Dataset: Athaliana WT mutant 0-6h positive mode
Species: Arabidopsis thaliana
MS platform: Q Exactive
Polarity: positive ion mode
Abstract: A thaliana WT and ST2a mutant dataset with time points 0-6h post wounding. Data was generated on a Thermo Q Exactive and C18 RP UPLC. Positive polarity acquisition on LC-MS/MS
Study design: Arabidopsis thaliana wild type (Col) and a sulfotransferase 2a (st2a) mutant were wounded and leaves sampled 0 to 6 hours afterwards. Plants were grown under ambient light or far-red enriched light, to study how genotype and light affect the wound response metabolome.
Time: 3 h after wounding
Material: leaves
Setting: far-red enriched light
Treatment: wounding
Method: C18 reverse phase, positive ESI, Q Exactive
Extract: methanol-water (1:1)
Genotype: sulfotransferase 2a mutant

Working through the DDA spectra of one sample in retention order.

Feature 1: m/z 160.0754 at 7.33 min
#1 pk 69.0704 4
#2 pk 72.0814 5
#3 pk 95.0495 10 C6H7O+
#4 pk 96.0811 4
#5 pk 103.0545 38 C8H7+
#6 pk 117.0574 18 C8H7N+•
#7 pk 128.0495 6 C9H6N+
#8 pk 130.0652 85 C9H8N+
#9 pk 132.0807 23 C9H10N+
#10 pk 145.0522 10 C9H7NO+•
#11 pk 146.0598 4 C9H8NO+
#12 pk 148.0755 24
#13 pk 158.0712 11
#14 pk 160.0755 100
Annotation: Composition C10H10NO+; not identified further.

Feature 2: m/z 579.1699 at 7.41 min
#1 pk 57.0342 4 C3H5O+
#2 pk 71.0498 16 C4H7O+
#3 pk 85.0289 15 C4H5O2+
#4 pk 153.0182 10 C7H5O4+
#5 pk 198.1191 3
#6 pk 216.2187 5
#7 pk 216.2273 11
#8 pk 287.0548 100 C15H11O6+
Annotation: Level 2: Kaempferitrin | C27H30O14 | [M+H]+ | CC1OC(Oc2cc(O)c3c(=O)c(OC4OC(C)C(O)C(O)C4O)c(-c4ccc(O)cc4)oc3c2)C(O)C(O)C1O Regioisomers cannot be ruled out by MS2.

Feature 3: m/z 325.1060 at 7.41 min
#1 pk 93.0371 91
#2 pk 165.0698 78 C13H9+
#3 pk 177.0698 52 C14H9+
#4 pk 194.0727 74 C14H10O+•
#5 pk 205.0648 100 C15H9O+
#6 pk 221.0597 82 C15H9O2+
#7 pk 222.0675 59 C15H10O2+•
#8 pk 233.0595 54 C16H9O2+
#9 pk 250.0623 57 C16H10O3+•
#10 pk 265.0859 76 C17H13O3+
#11 pk 292.0727 51 C18H12O4+•
#12 pk 293.0806 76 C18H13O4+
#13 pk 307.0962 99 C19H15O4+
#14 pk 325.1065 52 C19H17O5+ (precursor)
Annotation: Composition C19H17O5+; not identified further.

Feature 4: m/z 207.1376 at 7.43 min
#1 pk 79.0548 29 C6H7+
#2 pk 91.0547 90 C7H7+
#3 pk 93.0703 30 C7H9+
#4 pk 105.0702 74 C8H9+
#5 pk 119.0493 41 C8H7O+
#6 pk 119.0857 56 C9H11+
#7 pk 121.1013 100 C9H13+
#8 pk 147.0440 30
#9 pk 149.0961 44 C10H13O+
#10 pk 151.0753 34 C9H11O2+
#11 pk 161.1324 38 C12H17+
#12 pk 175.0389 46
#13 pk 189.1272 46 C13H17O+
#14 pk 207.1379 96 C13H19O2+ (precursor)
Annotation: Composition C13H19O2+; not identified further.

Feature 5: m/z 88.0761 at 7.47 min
#1 pk 53.0393 4 C4H5+
#2 pk 60.0451 100 C2H6NO+
#3 pk 70.0658 61 C4H8N+
#4 pk 71.0134 4
#5 pk 71.0498 8 C4H7O+
#6 pk 88.0762 40 C4H10NO+ (precursor)
Annotation: Ion C4H10NO+, likely [M+H]+ of C4H9NO; structure open.
Structure candidates for C4H9NO [M+H]+, most likely first: N-ethylacetamide, CCNC(C)=O, p=41%; 3-methylazetidin-2-ol, CC1CNC1O, p=6%; 1-methylazetidin-2-ol, CN1CCC1O, p=6%; 2-methylazetidin-2-ol, CC1(O)CCN1, p=4%; not listed, p=43%

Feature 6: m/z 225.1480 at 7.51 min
#1 pk 67.0549 9 C5H7+
#2 pk 71.9525 9
#3 pk 79.0548 7 C6H7+
#4 pk 81.0704 27 C6H9+
#5 pk 85.0290 100 C4H5O2+
#6 pk 91.0546 8 C7H7+
#7 pk 101.9502 85
#8 pk 109.1015 7 C8H13+
#9 pk 119.9606 45
#10 pk 123.1170 67 C9H15+
#11 pk 137.9710 33
#12 pk 160.9870 24
#13 pk 178.9775 11
#14 pk 207.1378 12 C13H19O2+
Annotation: Ion C13H21O3+, likely [M+H]+ of C13H20O3; structure open.

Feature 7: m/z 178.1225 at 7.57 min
#1 pk 55.0549 4 C4H7+
#2 pk 58.0658 19 C3H8N+
#3 pk 71.9909 9
#4 pk 88.0220 7
#5 pk 90.0423 5
#6 pk 91.0547 100 C7H7+
#7 pk 114.0375 10
#8 pk 118.0371 4
#9 pk 119.0493 50 C8H7O+
#10 pk 146.0318 4
#11 pk 178.1226 79 C11H16NO+ (precursor)
Annotation: Composition C11H16NO+; not identified further.
Structure candidates for C11H16NO [M]+, most likely first: trimethyl-(2-oxo-1-phenylethyl)azanium, C[N+](C)(C)C(C=O)c1ccccc1, p=9%; (4-formylphenyl)methyl-trimethylazanium, C[N+](C)(C)Cc1ccc(C=O)cc1, p=9%; trimethyl(phenacyl)azanium, C[N+](C)(C)CC(=O)c1ccccc1, p=7%; not listed, p=75%

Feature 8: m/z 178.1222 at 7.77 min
#1 pk 55.0549 3
#2 pk 58.0658 22 C3H8N+
#3 pk 71.9908 9
#4 pk 88.0221 7
#5 pk 91.0547 100 C7H7+
#6 pk 114.0375 10
#7 pk 118.0370 5
#8 pk 119.0494 46 C8H7O+
#9 pk 146.0317 6
#10 pk 178.1227 74 C11H16NO+ (precursor)
Annotation: Composition C11H16NO+; not identified further.
Structure candidates for C11H16NO [M]+, most likely first: trimethyl-(2-oxo-1-phenylethyl)azanium, C[N+](C)(C)C(C=O)c1ccccc1, p=9%; (4-formylphenyl)methyl-trimethylazanium, C[N+](C)(C)Cc1ccc(C=O)cc1, p=9%; trimethyl(phenacyl)azanium, C[N+](C)(C)CC(=O)c1ccccc1, p=7%; not listed, p=75%

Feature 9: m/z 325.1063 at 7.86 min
#1 pk 75.0266 18
#2 pk 89.0390 45 C7H5+
#3 pk 93.0370 38
#4 pk 120.0207 41 C7H4O2+•
#5 pk 133.0284 28 C8H5O2+
#6 pk 135.0441 56 C8H7O2+
#7 pk 163.0389 100 C9H7O3+
#8 pk 165.0699 19 C13H9+
#9 pk 194.0726 19 C14H10O+•
#10 pk 201.0546 37 C12H9O3+
#11 pk 205.0648 25 C15H9O+
#12 pk 221.0594 19
#13 pk 265.0858 17 C17H13O3+
#14 pk 307.0962 18 C19H15O4+
Annotation: Composition C19H17O5+; not identified further.

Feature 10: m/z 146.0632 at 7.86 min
#1 pk 55.0549 100 C4H7+
#2 pk 58.9957 9 C2H3S+
#3 pk 61.0113 55 C2H5S+
#4 pk 65.0062 32 CH5OS+
#5 pk 70.0658 11 C4H8N+
#6 pk 75.0269 11 C3H7S+
#7 pk 81.0341 8 C5H5O+
#8 pk 82.0657 40 C5H8N+
#9 pk 87.0268 29 C4H7S+
#10 pk 98.0604 20 C5H8NO+
#11 pk 101.0423 31 C5H9S+
#12 pk 118.0653 11
#13 pk 129.0369 9 C6H9OS+
#14 pk 146.0637 34 C6H12NOS+ (precursor)
Annotation: Composition C6H12NOS+; not identified further. Likely class: Sulfoxides.

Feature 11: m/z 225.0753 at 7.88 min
#1 pk 65.0392 16 C5H5+
#2 pk 89.0391 8 C7H5+
#3 pk 91.0548 100 C7H7+ benzyl/tropylium
#4 pk 118.0415 18 C8H6O+•
#5 pk 119.0494 61 C8H7O+
#6 pk 121.0286 6 C7H5O2+
#7 pk 132.0207 9
#8 pk 135.0441 6 C8H7O2+
#9 pk 147.0441 44 C9H7O2+ coumaroyl acylium
#10 pk 149.0234 23 C8H5O3+
#11 pk 164.0467 9
#12 pk 175.0390 83 C10H7O3+
#13 pk 192.0417 23 C10H8O4+•
#14 pk 207.0651 85 C11H11O4+
Annotation: Neutral formula C11H12O5 ([M+H]+); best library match Sinapic acid, SMILES COc1cc(C=CC(=O)O)cc(OC)c1O. Regioisomers cannot be ruled out by MS2.

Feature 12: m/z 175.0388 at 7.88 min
#1 pk 65.0392 27
#2 pk 75.0235 3
#3 pk 76.0313 7
#4 pk 89.0391 22 C7H5+
#5 pk 91.0547 100 C7H7+
#6 pk 101.0389 3
#7 pk 104.0260 3
#8 pk 117.0337 3
#9 pk 119.0493 57 C8H7O+
#10 pk 132.0206 4
#11 pk 147.0440 33 C9H7O2+
#12 pk 150.0311 4
#13 pk 157.0396 4
#14 pk 175.0389 22 C10H7O3+ (precursor)
Annotation: Composition C10H7O3+; not identified further. May be an in-source fragment.
